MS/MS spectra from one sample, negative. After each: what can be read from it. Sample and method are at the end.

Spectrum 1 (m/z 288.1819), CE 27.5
288.1821 / 1000 <precursor>, 75.0087 / 742 <C2H3O3->, 72.9931 / 155 <C2HO3->, 212.1664 / 71 <C12H22NO2- (loss of C2H4O3)>, 224.1659 / 22, 171.0888 / 12, 194.1547 / 12, 242.1752 / 11, 145.0730 / 10, 51.9269 / 9, 66.0253 / 9
Interpretation: C14H26NO5-; most likely C14H27NO5 as [M-H]-. No structure assigned. (p = 0.97).

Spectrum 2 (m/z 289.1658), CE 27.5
215.1289 / 1000 <C11H19O4- (loss of C3H6O2)>, 197.1185 / 607 <C11H17O3- (loss of C3H8O3)>, 153.1285 / 417 <C10H17O->, 289.1656 / 387 <precursor>, 261.0033 / 25, 217.0133 / 11
Interpretation: Composition C14H25O6-; not identified further. (p = 1.00).

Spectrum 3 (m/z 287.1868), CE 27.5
287.1870 / 1000 <precursor>, 241.1812 / 493 <C14H25O3- (loss of CH2O2)>, 225.1861 / 349 <C14H25O2- (loss of CH2O3)>, 207.1753 / 84 <C14H23O- (loss of CH4O4)>, 269.1763 / 35 <C15H25O4- (loss of H2O)>, 251.1669 / 11, 269.2111 / 10, 59.0139 / 8, 122.9702 / 7
Interpretation: Composition C15H27O5-; not identified further. (p = 1.00).

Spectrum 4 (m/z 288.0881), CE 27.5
124.0404 / 1000 <C6H6NO2->, 94.0299 / 363 <C5H4NO->, 288.0910 / 61 <precursor>, 66.0349 / 38, 170.0457 / 22, 119.0503 / 10
Interpretation: Tentative composition C15H14NO5-. (p = 0.80).

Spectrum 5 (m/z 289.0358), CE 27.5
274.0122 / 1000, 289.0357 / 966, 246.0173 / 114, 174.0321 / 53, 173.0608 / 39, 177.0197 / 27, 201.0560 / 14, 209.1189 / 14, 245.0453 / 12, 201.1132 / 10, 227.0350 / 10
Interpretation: C14H9O7-; most likely C14H10O7 as [M-H]-. No structure assigned. (p = 0.98).

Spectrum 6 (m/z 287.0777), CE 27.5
113.0245 / 1000 <C5H5O3->, 287.0773 / 701 <precursor>, 169.0508 / 224 <C8H9O4->, 99.0452 / 140 <C5H7O2->, 87.0451 / 136 <C4H7O2->, 111.0451 / 131 <C6H7O2->, 181.0869 / 67 <C10H13O3->, 125.0609 / 63 <C7H9O2->, 127.0402 / 63 <C6H7O3->, 163.0764 / 60 <C10H11O2->, 207.0657 / 52 <C11H11O4- (loss of CH4O4)>, 225.0765 / 44 <C11H13O5- (loss of CH2O3)>, 89.0242 / 39, 85.0295 / 38, 155.0349 / 35, 83.0504 / 34, 73.0293 / 32, 153.0919 / 31
Interpretation: C12H15O8-; most likely C12H16O8 as [M-H]-. No structure assigned. (p = 0.92).

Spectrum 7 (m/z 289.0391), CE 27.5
96.9601 / 1000 <HO4S->, 289.0392 / 357 <precursor>, 79.9573 / 22
Interpretation: C11H13O7S-; most likely C11H14O7S as [M-H]-. No structure assigned. (p = 0.91).

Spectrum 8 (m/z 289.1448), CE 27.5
289.1452 / 1000 <precursor>, 134.0373 / 351 <C8H6O2-•>, 243.1390 / 306 <C16H19O2- (loss of CH2O2)>, 261.1497 / 290 <C16H21O3- (loss of CO)>, 271.1342 / 235 <C17H19O3- (loss of H2O)>, 119.0867 / 141 <C9H11->, 160.0529 / 81 <C10H8O2-•>, 133.0296 / 75 <C8H5O2->, 132.0579 / 49 <C9H8O-•>, 217.1602 / 26 <C15H21O- (loss of C2O3)>, 227.1450 / 15 <C16H19O- (loss of CH2O3)>, 261.8056 / 13, 79.9390 / 12, 99.0882 / 11, 125.0975 / 11, 108.0078 / 10
Interpretation: Composition C17H21O4-; not identified further. (p = 0.99).

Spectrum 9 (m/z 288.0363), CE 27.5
110.0247 / 1000 <C5H4NO2->, 226.0360 / 197 <C9H8NO6- (loss of CH2O3)>, 288.0370 / 95 <precursor>, 182.0459 / 77 <C8H8NO4->, 115.0037 / 64 <C4H3O4->, 132.0304 / 49 <C4H6NO4->, 71.0137 / 23, 270.0259 / 11, 88.0402 / 10
Interpretation: C10H10NO9-; most likely C10H11NO9 as [M-H]-. No structure assigned. Class: Carboxylic acids and derivatives. (p = 0.99).
Structure candidates for C10H11NO9 [M-H]-, most likely first: O=C(O)CC(C(=O)O)N1C(=O)CC(O)(CC(=O)O)C1=O 8% | O=C(O)C=C(CC(=O)NC(CC(=O)O)C(=O)O)C(=O)O (in silico) 4% | O=C(O)C=C(CC(=O)O)C(=O)NC(CC(=O)O)C(=O)O (in silico) 3% | something else 85%

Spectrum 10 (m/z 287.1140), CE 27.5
173.0456 / 1000 <C7H9O5->, 191.0563 / 777 <C7H11O6- (loss of C6H8O)>, 93.0345 / 303 <C6H5O->, 287.1137 / 225 <precursor>, 111.0452 / 72 <C6H7O2->, 209.1181 / 69 <C12H17O3- (loss of CH2O4)>, 113.0610 / 66 <C6H9O2->, 137.0246 / 66 <C7H5O3->, 155.0356 / 63 <C7H7O4->, 59.0138 / 43 <C2H3O2->, 67.0189 / 27, 71.0137 / 23, 85.0296 / 21, 127.0404 / 19, 87.0090 / 17, 133.0295 / 17, 57.0343 / 15, 179.0354 / 15
Interpretation: C13H19O7-; most likely C13H20O7 as [M-H]-. No structure assigned. Class: Organooxygen compounds. (p = 0.98).
Structure candidates for C13H20O7 [M-H]-, most likely first: CCCC=CC(=O)OC1CC(O)(C(=O)O)CC(O)C1O (in silico) 19% | CC(C)C=CC(=O)OC1CC(O)(C(=O)O)CC(O)C1O 15% | something else 66%

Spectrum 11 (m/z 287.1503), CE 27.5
287.1503 / 1000 <precursor>, 83.0502 / 250 <C5H7O->, 115.0400 / 203 <C5H7O3->, 59.0138 / 196 <C2H3O2->, 113.0244 / 124 <C5H5O3->, 131.0350 / 109 <C5H7O4->, 97.0657 / 103 <C6H9O->, 112.0404 / 97, 101.0245 / 91 <C4H5O3->, 155.1081 / 88 <C9H15O2->, 81.0343 / 50 <C5H5O->, 71.0502 / 48 <C4H7O->, 99.0450 / 42 <C5H7O2->, 137.0971 / 39 <C9H13O->, 85.0294 / 37 <C4H5O2->, 57.0344 / 35 <C3H5O->, 149.0974 / 33 <C10H13O->, 71.0137 / 32 <C3H3O2->
Interpretation: Composition C14H23O6-; not identified further. (p = 0.97).

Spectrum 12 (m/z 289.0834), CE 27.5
245.0935 / 1000 <C13H13N2O3- (loss of CO2)>, 203.0830 / 754 <C11H11N2O2- (loss of C3H2O3)>, 74.0248 / 601 <C2H4NO2->, 183.1390 / 321, 134.0375 / 237 <C8H6O2-•>, 98.0248 / 179 <C4H4NO2->, 116.0505 / 166 <C8H6N->, 185.1185 / 149, 137.0245 / 139 <C7H5O3->, 58.0298 / 135 <C2H4NO->, 116.0358 / 135 <C4H6NO3->, 161.0244 / 117 <C9H5O3->, 227.1297 / 117, 70.0298 / 101 <C3H4NO->, 165.1285 / 87, 87.0087 / 75 <C3H3O3->, 159.0931 / 70 <C10H11N2->, 139.1131 / 41
Interpretation: C14H13N2O5-; most likely C14H14N2O5 as [M-H]-. No structure assigned. Class: Carboxylic acids and derivatives. (p = 0.96).
Structure candidates for C14H14N2O5 [M-H]-, most likely first: Malonyltryptophan, O=C(O)CC(=O)NC(Cc1c[nH]c2ccccc12)C(=O)O 16% | something else 84%

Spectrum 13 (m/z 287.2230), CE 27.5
287.2231 / 1000 <precursor>, 269.2123 / 131 <C16H29O3- (loss of H2O)>, 285.2072 / 115, 199.1339 / 30 <C11H19O3- (loss of C5H12O)>, 251.2023 / 23 <C16H27O2- (loss of 2 H2O)>, 267.1969 / 22, 115.0765 / 21 <C6H11O2->, 189.1291 / 18 <C13H17O- (loss of C3H14O3)>, 229.1450 / 17 <C12H21O4- (loss of C4H10)>, 155.1441 / 10 <C10H19O->, 85.0658 / 9 <C5H9O->, 183.1390 / 9 <C11H19O2->, 171.1390 / 6 <C10H19O2->, 150.8205 / 5
Interpretation: Composition C16H31O4-; not identified further. Class: Fatty Acyls. (p = 1.00).

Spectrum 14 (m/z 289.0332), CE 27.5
191.0563 / 1000 <C7H11O6- (loss of H3PO4)>, 96.9696 / 43 <H2O4P->, 85.0295 / 24, 78.9590 / 14
Interpretation: C7H14O10P-; most likely C7H15O10P as [M-H]-. No structure assigned. Class: Organooxygen compounds. (p = 0.99).
Structure candidates for C7H15O10P [M-H]-, most likely first: O=C(O)C(O)CC(O)C(O)C(O)COP(=O)(O)O (in silico) 14% | CC(O)(C(=O)O)C(O)C(O)C(O)COP(=O)(O)O (in silico) 7% | something else 79%

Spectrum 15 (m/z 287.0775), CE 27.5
69.0345 / 1000 <C4H5O->, 185.0092 / 430 <C7H5O6->, 99.0088 / 266 <C4H3O3->, 97.0294 / 236 <C5H5O2->, 287.0807 / 168 <precursor>, 101.0607 / 106 <C5H9O2->, 141.0193 / 86 <C6H5O4->, 173.0457 / 71 <C7H9O5->, 93.0346 / 57 <C6H5O->, 199.0765 / 53, 55.0188 / 24, 79.0186 / 21, 179.0715 / 20, 199.1340 / 19, 181.1240 / 17, 87.0090 / 16, 85.0293 / 15, 125.0972 / 15
Interpretation: C12H15O8-; most likely C12H16O8 as [M-H]-. No structure assigned. (p = 0.95).

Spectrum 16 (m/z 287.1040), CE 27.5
287.1041 / 1000 <precursor>, 269.0934 / 829 <C15H13N2O3- (loss of H2O)>, 243.1141 / 524 <C14H15N2O2- (loss of CO2)>, 241.0983 / 181 <C14H13N2O2- (loss of CH2O2)>, 216.1033 / 127 <C13H14NO2- (loss of C2HNO2)>, 240.0541 / 106 <C13H8N2O3-•>, 213.0673 / 96 <C12H9N2O2- (loss of C3H6O2)>, 176.0716 / 56 <C10H10NO2->, 188.1080 / 21, 212.0602 / 21, 148.0769 / 20, 228.0915 / 17, 200.1086 / 15, 213.1038 / 15, 215.1191 / 15, 226.0875 / 15, 125.0974 / 12, 150.0916 / 12
Interpretation: Composition C15H15N2O4-; not identified further. Class: Benzodiazepines. (p = 1.00).

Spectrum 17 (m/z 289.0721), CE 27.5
245.0820 / 1000 <C14H13O4- (loss of CO2)>, 85.0294 / 761 <C4H5O2->, 289.0724 / 700 <precursor>, 189.0922 / 546 <C12H13O2- (loss of C3O4)>, 147.0815 / 398, 173.0606 / 347 <C11H9O2->, 113.0245 / 295 <C5H5O3->, 57.0345 / 265 <C3H5O->, 131.0503 / 184 <C9H7O->, 111.0088 / 153 <C5H3O3->, 157.0663 / 142 <C11H9O->, 217.0868 / 120 <C13H13O3- (loss of C2O3)>, 175.0764 / 100 <C11H11O2->, 201.0927 / 98 <C13H13O2- (loss of C2O4)>, 59.0138 / 84 <C2H3O2->, 227.0714 / 77 <C14H11O3- (loss of CH2O3)>, 203.0714 / 38, 185.0608 / 37
Interpretation: C15H13O6-; most likely C15H14O6 as [M-H]-. No structure assigned. (p = 0.98).

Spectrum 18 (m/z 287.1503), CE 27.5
169.1234 / 1000 <C10H17O2->, 287.1502 / 274 <precursor>, 151.1129 / 145 <C10H15O->, 213.1133 / 123 <C11H17O4- (loss of C3H6O2)>, 195.1026 / 40 <C11H15O3- (loss of C3H8O3)>, 91.0401 / 15
Interpretation: Composition C14H23O6-; not identified further. (p = 1.00).

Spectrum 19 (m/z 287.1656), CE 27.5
189.1290 / 1000 <C13H17O- (loss of C5H6O2)>, 287.1650 / 853 <precursor>, 243.1754 / 679 <C17H23O- (loss of CO2)>, 161.0975 / 219 <C11H13O->, 83.0502 / 183 <C5H7O->, 59.0138 / 157 <C2H3O2->, 215.1440 / 54 <C15H19O- (loss of C3H4O2)>, 148.0886 / 50, 147.0823 / 43 <C10H11O->, 178.9590 / 36, 81.0345 / 33, 119.9693 / 28
Interpretation: C18H23O3-; most likely C18H24O3 as [M-H]-. No structure assigned. (p = 0.98).
Structure candidates for C18H24O3 [M-H]-, most likely first: CCC=CCC1C(=O)C=CC1C=C=CCCCCC(=O)O 11% | Hynapene B, CC1=C(C=CC=CC(=O)O)C2C(C)CC(C)CC2CC1=O 9% | 6-(3-hexanoylphenyl)hex-5-enoic acid, CCCCCC(=O)c1cccc(C=CCCCC(=O)O)c1 7% | Hynapene C, CC1CC(C)C2C(=O)C(C)(C=CC=CC(=O)O)C=CC2C1 3% | something else 70%

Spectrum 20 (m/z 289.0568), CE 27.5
133.0143 / 1000 <C4H5O5->, 173.0455 / 808 <C7H9O5->, 115.0036 / 284 <C4H3O4->, 111.0451 / 177 <C6H7O2->, 93.0344 / 176 <C6H5O->, 73.0294 / 92 <C3H5O2->, 71.0137 / 85 <C3H3O2->, 259.0615 / 82, 137.0245 / 81 <C7H5O3->, 155.0352 / 71 <C7H7O4->, 123.0453 / 51 <C7H7O2->, 184.9771 / 40, 99.0086 / 35, 271.1095 / 34, 202.9876 / 32, 153.0562 / 31, 72.9930 / 16, 143.0347 / 15
Interpretation: Composition C11H13O9-; not identified further. (p = 1.00).

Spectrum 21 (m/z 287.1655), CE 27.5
287.1654 / 1000 <precursor>, 243.1755 / 533 <C17H23O- (loss of CO2)>, 189.1284 / 432 <C13H17O- (loss of C5H6O2)>, 269.2121 / 128, 161.0967 / 111 <C11H13O->, 59.0138 / 90 <C2H3O2->, 285.2075 / 89, 215.1449 / 48 <C15H19O- (loss of C3H4O2)>, 123.0818 / 44 <C8H11O->, 109.0660 / 34 <C7H9O->, 95.0501 / 24 <C6H7O->, 57.0346 / 22 <C3H5O->, 94.8981 / 21
Interpretation: C18H23O3-; most likely C18H24O3 as [M-H]-. No structure assigned. (p = 0.97).
Structure candidates for C18H24O3 [M-H]-, most likely first: CCC=CCC1C(=O)C=CC1C=C=CCCCCC(=O)O 11% | Hynapene B, CC1=C(C=CC=CC(=O)O)C2C(C)CC(C)CC2CC1=O 9% | 6-(3-hexanoylphenyl)hex-5-enoic acid, CCCCCC(=O)c1cccc(C=CCCCC(=O)O)c1 7% | Hynapene C, CC1CC(C)C2C(=O)C(C)(C=CC=CC(=O)O)C=CC2C1 3% | something else 70%

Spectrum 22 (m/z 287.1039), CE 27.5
287.1041 / 1000 <precursor>, 243.1139 / 864 <C14H15N2O2- (loss of CO2)>, 215.1188 / 342 <C13H15N2O- (loss of C2O3)>, 81.0345 / 164 <C5H5O->, 161.0723 / 138 <C9H9N2O->, 216.1028 / 58 <C13H14NO2- (loss of C2HNO2)>, 259.1094 / 41 <C14H15N2O3- (loss of CO)>, 148.0766 / 40 <C9H10NO->, 122.0608 / 20, 213.0668 / 15, 116.1383 / 10, 159.1409 / 10, 243.0054 / 10, 69.9656 / 9, 107.0621 / 9, 180.8662 / 9, 223.1538 / 9
Interpretation: Tentative composition C15H15N2O4-. (p = 0.90).

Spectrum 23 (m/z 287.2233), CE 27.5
287.2231 / 1000 <precursor>, 241.2174 / 324 <C15H29O2- (loss of CH2O2)>, 183.1754 / 192 <C12H23O->, 211.2068 / 139 <C14H27O- (loss of C2H4O3)>, 223.2067 / 91 <C15H27O- (loss of CH2O2 + H2O)>, 85.0293 / 48 <C4H5O2->, 239.2023 / 44 <C15H27O2- (loss of CH4O2)>, 57.0345 / 36 <C3H5O->, 221.1909 / 11, 241.1921 / 10, 100.9624 / 7
Interpretation: Composition C16H31O4-; not identified further. Class: Fatty Acyls. (p = 1.00).

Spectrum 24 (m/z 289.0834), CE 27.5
245.0935 / 1000 <C13H13N2O3- (loss of CO2)>, 203.0830 / 754 <C11H11N2O2- (loss of C3H2O3)>, 74.0248 / 601 <C2H4NO2->, 183.1390 / 321, 134.0375 / 237 <C8H6O2-•>, 98.0248 / 179 <C4H4NO2->, 116.0505 / 166 <C8H6N->, 185.1185 / 149, 137.0245 / 139 <C7H5O3->, 58.0298 / 135 <C2H4NO->, 116.0358 / 135 <C4H6NO3->, 161.0244 / 117 <C9H5O3->, 227.1297 / 117, 70.0298 / 101 <C3H4NO->, 165.1285 / 87, 87.0087 / 75 <C3H3O3->, 159.0931 / 70 <C10H11N2->, 139.1131 / 41
Interpretation: C14H13N2O5-; most likely C14H14N2O5 as [M-H]-. No structure assigned. Class: Carboxylic acids and derivatives. (p = 0.96).
Structure candidates for C14H14N2O5 [M-H]-, most likely first: Malonyltryptophan, O=C(O)CC(=O)NC(Cc1c[nH]c2ccccc12)C(=O)O 16% | something else 84%

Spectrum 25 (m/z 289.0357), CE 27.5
231.0300 / 1000 <C12H7O5- (loss of C2H2O2)>, 289.0359 / 628 <precursor>, 217.0506 / 460 <C12H9O4- (loss of C2O3)>, 245.0457 / 229 <C13H9O5- (loss of CO2)>, 230.0222 / 201, 203.0356 / 61 <C11H7O4- (loss of C3H2O3)>, 175.0403 / 53 <C10H7O3->, 159.0443 / 37, 186.0326 / 35, 201.0560 / 16, 227.0351 / 16, 187.0402 / 15, 229.0153 / 13, 215.0359 / 12, 217.0160 / 12, 173.0609 / 11, 177.0193 / 11, 185.0241 / 10
Interpretation: C14H9O7-; most likely C14H10O7 as [M-H]-. No structure assigned. (p = 0.96).
Structure candidates for C14H10O7 [M-H]-, most likely first: Citromycetin, Cc1cc(=O)c2c(o1)-c1c(cc(O)c(O)c1C(=O)O)OC2 10% | COc1cc2c(c3oc(=O)cc(O)c13)C1CC(=O)OC1O2 4% | something else 86%

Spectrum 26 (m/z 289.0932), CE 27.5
59.0138 / 1000 <C2H3O2->, 83.0139 / 189 <C4H3O2->, 113.0244 / 118 <C5H5O3->, 131.0351 / 36, 125.0242 / 14, 73.0293 / 11
Interpretation: C12H17O8-; most likely C12H18O8 as [M-H]-. No structure assigned. (p = 0.88).

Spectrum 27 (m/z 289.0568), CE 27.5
133.0143 / 1000 <C4H5O5->, 173.0455 / 808 <C7H9O5->, 115.0036 / 284 <C4H3O4->, 111.0451 / 177 <C6H7O2->, 93.0344 / 176 <C6H5O->, 73.0294 / 92 <C3H5O2->, 71.0137 / 85 <C3H3O2->, 259.0615 / 82, 137.0245 / 81 <C7H5O3->, 155.0352 / 71 <C7H7O4->, 123.0453 / 51 <C7H7O2->, 184.9771 / 40, 99.0086 / 35, 271.1095 / 34, 202.9876 / 32, 153.0562 / 31, 72.9930 / 16, 143.0347 / 15
Interpretation: Composition C11H13O9-; not identified further. (p = 1.00).

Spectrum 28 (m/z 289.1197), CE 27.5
271.1092 / 1000 <C15H15N2O3- (loss of H2O)>, 228.0898 / 644 <C13H12N2O2-•>, 289.1200 / 406 <precursor>, 227.0830 / 335 <C13H11N2O2- (loss of C2H6O2)>, 212.0593 / 90, 243.1136 / 85 <C14H15N2O2- (loss of CH2O2)>, 213.0671 / 66 <C12H9N2O2- (loss of C3H8O2)>, 185.0983 / 35, 200.1086 / 35, 136.0411 / 31, 229.0975 / 30, 122.0608 / 28, 134.0609 / 25, 199.0880 / 24, 259.1086 / 24, 184.0766 / 23, 215.0829 / 22, 75.0088 / 20
Interpretation: Composition C15H17N2O4-; not identified further. (p = 0.95).

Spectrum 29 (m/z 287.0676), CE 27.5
287.0676 / 1000 <precursor>, 215.0466 / 384 <C11H7N2O3- (loss of C3H4O2)>, 183.0566 / 111 <C11H7N2O->, 243.0779 / 42 <C13H11N2O3- (loss of CO2)>, 173.0353 / 37 <C9H5N2O2->, 110.9258 / 10, 126.9745 / 10, 225.0676 / 10, 104.1219 / 9, 126.0287 / 9, 261.2356 / 9
Interpretation: Tentative composition C14H11N2O5-. (p = 0.77).

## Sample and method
Species named by the depositors: Coptis chinensis
Instrument: Q Exactive
Project: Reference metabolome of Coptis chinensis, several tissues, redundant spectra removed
